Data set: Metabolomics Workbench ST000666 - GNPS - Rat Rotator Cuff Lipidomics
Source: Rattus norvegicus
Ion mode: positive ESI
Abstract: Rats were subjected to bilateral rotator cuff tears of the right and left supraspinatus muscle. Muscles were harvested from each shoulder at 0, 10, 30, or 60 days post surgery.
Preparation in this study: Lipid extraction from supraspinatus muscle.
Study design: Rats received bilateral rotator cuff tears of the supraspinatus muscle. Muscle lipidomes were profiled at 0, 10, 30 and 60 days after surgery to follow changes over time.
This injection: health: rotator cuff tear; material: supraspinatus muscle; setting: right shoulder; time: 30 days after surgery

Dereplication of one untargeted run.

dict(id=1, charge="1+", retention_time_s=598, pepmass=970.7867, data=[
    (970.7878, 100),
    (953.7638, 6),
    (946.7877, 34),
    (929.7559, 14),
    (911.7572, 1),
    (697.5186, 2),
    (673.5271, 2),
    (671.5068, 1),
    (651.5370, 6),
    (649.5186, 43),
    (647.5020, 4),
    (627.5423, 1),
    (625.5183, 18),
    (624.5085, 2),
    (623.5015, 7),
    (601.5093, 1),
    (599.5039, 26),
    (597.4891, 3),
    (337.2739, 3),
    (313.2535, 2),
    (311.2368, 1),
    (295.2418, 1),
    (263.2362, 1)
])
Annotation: Fragments: 929.7559 C61H101O6+, 649.5186 C43H69O4+, 625.5183 C41H69O4+, 599.5039 C39H67O4+. The ion is C63H104NO6+. Class: Glycerolipids.

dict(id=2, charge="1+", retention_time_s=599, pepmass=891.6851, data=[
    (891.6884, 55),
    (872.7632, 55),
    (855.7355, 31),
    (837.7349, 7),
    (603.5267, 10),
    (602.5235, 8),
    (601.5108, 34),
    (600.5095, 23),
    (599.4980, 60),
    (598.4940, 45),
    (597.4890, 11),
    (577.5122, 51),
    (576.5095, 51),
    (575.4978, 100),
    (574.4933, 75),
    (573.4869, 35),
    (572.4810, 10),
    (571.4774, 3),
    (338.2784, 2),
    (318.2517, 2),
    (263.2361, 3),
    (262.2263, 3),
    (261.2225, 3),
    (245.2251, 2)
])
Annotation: Best ion formula, uncertain: C55H96KO6+.

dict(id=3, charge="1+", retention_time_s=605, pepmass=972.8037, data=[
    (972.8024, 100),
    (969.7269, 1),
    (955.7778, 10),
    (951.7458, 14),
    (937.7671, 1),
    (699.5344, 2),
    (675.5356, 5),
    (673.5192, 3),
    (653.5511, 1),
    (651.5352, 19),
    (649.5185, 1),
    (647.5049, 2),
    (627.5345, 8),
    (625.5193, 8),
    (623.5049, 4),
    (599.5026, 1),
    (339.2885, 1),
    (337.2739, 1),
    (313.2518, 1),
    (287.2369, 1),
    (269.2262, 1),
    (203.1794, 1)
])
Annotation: triacylglycerol; TG 60:10; C63H102O6; [M+NH4]+.

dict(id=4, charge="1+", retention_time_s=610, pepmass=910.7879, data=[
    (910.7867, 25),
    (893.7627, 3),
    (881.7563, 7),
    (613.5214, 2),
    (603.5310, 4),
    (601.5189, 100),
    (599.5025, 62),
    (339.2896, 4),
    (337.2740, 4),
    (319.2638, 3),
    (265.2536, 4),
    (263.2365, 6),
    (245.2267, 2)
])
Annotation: Fragment formulas: 881.7563 C57H101O6+, 601.5189 C39H69O4+, 599.5025 C39H67O4+, 263.2365 C18H31O+. Level 3: TG 55:6 | C58H100O6 | [M+NH4]+.

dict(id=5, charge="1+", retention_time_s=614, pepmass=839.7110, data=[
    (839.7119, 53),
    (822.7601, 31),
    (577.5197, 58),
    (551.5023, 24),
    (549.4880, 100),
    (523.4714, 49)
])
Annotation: Best ion formula, uncertain: C52H96NaO6+.

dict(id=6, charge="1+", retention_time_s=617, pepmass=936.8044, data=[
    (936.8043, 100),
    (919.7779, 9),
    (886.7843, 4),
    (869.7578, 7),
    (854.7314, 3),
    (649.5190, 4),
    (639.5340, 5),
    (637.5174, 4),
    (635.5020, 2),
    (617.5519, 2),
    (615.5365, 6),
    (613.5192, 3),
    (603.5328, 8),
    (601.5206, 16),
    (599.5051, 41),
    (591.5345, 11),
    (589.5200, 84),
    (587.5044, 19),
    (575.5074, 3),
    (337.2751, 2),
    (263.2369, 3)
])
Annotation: Assigned ions: 599.5051 C39H67O4+, 589.5200 C38H69O4+, 587.5044 C38H67O4+. triacylglycerol; TG 57:7; C60H102O6; [M+NH4]+.

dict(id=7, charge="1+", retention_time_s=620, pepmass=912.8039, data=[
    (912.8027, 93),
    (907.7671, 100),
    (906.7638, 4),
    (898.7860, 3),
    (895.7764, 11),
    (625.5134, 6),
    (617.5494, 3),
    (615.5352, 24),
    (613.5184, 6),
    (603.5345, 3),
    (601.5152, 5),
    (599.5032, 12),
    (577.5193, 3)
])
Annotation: Level 3: TG 55:5 | C58H102O6 | [M+NH4]+. Sum composition; the individual chains are not resolved.

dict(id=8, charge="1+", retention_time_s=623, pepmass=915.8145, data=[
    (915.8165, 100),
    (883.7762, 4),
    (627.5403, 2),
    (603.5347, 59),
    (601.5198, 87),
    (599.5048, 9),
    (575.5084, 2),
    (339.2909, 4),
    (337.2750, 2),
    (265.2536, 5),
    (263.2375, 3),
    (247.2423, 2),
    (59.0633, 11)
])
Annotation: The ion is C57H107N2O6+. This ion alone may not settle the call.

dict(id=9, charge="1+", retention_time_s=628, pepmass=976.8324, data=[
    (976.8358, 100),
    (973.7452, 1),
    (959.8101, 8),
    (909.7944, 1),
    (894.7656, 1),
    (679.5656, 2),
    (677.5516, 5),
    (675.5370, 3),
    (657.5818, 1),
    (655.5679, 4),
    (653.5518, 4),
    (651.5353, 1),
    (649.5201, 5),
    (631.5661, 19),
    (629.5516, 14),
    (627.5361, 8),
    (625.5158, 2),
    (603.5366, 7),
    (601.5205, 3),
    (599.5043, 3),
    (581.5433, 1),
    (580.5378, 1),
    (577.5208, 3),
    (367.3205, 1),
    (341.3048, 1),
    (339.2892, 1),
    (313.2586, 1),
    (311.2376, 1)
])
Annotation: Lipid: TG 60:8 (C63H106O6, [M+NH4]+). Sum composition; the individual chains are not resolved.

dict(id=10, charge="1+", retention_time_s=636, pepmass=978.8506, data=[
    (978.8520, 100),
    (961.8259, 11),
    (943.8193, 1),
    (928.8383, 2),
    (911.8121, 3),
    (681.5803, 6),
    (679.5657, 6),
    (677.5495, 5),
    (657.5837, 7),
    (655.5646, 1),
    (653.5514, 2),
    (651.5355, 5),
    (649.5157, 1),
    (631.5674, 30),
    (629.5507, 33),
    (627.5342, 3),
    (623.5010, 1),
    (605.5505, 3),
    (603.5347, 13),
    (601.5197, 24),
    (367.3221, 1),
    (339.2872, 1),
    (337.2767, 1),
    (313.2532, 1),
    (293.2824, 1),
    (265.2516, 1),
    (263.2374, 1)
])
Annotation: Lipid: TG 60:7 (C63H108O6, [M+NH4]+).

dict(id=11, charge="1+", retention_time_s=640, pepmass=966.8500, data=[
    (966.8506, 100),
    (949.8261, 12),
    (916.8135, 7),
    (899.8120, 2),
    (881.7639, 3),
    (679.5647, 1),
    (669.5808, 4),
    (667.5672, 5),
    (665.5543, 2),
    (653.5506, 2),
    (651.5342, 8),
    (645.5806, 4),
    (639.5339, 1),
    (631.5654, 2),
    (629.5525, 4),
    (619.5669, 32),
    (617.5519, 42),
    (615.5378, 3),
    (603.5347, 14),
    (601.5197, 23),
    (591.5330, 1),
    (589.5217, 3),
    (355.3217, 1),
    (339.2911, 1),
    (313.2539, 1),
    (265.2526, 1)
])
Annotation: triacylglycerol; TG 59:6; C62H108O6; [M+NH4]+. Only the total of carbons and double bonds is known.

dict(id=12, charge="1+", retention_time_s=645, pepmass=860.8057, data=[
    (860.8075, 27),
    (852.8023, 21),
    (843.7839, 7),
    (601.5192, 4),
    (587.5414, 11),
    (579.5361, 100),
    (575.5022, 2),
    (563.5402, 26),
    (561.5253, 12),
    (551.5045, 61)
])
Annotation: Best ion formula, uncertain: C55H106NO5+.

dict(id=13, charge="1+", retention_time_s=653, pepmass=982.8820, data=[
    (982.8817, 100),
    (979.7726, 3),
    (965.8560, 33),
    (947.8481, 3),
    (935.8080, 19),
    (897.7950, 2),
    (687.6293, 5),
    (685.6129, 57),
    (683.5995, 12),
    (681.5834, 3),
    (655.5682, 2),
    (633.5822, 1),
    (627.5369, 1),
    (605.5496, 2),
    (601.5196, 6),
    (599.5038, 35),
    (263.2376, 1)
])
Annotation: Lipid: TG 60:5 (C63H112O6, [M+NH4]+).

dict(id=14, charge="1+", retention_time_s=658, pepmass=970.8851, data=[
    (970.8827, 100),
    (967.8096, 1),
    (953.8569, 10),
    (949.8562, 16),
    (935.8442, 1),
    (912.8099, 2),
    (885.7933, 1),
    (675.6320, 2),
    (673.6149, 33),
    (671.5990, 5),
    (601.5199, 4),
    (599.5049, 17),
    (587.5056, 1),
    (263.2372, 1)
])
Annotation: Main product ions: 953.8569 C62H113O6+, 673.6149 C44H81O4+, 599.5049 C39H67O4+. Lipid: TG 59:4 (C62H112O6, [M+NH4]+).

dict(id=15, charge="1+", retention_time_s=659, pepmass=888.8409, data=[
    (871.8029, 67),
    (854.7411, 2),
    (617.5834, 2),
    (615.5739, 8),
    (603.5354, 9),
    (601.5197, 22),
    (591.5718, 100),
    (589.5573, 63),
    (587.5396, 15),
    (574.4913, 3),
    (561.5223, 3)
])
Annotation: Best ion formula, uncertain: C57H110NO5+.

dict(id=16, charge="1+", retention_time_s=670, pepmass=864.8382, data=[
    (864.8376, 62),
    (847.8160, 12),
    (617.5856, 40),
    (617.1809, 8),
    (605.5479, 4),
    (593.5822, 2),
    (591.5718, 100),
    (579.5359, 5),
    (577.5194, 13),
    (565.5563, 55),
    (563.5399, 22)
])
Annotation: Best ion formula, uncertain: C55H110NO5+.

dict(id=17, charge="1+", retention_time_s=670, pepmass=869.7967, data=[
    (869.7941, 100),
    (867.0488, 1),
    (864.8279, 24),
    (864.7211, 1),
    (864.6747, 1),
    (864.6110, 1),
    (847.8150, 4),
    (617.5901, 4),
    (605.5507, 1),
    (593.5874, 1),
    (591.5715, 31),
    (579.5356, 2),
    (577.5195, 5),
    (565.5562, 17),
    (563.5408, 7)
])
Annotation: Best ion formula, uncertain: C55H106NaO5+.

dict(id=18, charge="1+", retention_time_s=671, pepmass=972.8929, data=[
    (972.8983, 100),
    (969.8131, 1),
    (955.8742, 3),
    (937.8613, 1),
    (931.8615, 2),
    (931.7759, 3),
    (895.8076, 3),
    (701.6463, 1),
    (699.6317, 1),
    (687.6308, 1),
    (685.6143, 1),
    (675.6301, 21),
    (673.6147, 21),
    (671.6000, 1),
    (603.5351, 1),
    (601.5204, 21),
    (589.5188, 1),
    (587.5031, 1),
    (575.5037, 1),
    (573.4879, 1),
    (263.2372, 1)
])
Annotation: Main product ions: 955.8742 C62H115O6+, 675.6301 C44H83O4+, 673.6147 C44H81O4+, 601.5204 C39H69O4+. Level 3: TG 59:3 | C62H114O6 | [M+NH4]+.

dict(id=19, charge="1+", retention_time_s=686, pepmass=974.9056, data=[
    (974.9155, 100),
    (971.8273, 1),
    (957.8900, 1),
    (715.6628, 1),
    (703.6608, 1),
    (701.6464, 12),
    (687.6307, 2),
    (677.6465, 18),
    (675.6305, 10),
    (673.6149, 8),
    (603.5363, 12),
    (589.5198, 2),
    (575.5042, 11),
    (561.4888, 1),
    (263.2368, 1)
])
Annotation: Best ion formula, uncertain: C62H120NO6+.

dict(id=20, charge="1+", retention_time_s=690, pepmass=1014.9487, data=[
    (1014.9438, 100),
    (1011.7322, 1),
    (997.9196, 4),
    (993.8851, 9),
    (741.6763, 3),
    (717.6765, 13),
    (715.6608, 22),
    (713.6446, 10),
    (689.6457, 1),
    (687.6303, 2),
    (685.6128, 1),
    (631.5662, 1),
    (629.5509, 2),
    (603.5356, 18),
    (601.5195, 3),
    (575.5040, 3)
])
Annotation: Lipid: TG 62:3 (C65H120O6, [M+NH4]+).

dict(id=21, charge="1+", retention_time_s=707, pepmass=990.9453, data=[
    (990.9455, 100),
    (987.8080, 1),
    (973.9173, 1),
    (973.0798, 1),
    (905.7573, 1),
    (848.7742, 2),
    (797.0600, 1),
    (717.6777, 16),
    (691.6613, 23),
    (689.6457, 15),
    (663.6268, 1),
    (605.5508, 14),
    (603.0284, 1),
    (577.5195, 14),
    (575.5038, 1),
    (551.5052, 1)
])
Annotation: Fragment formulas: 717.6777 C47H89O4+, 691.6613 C45H87O4+. triacylglycerol; TG 60:1; C63H120O6; [M+NH4]+.
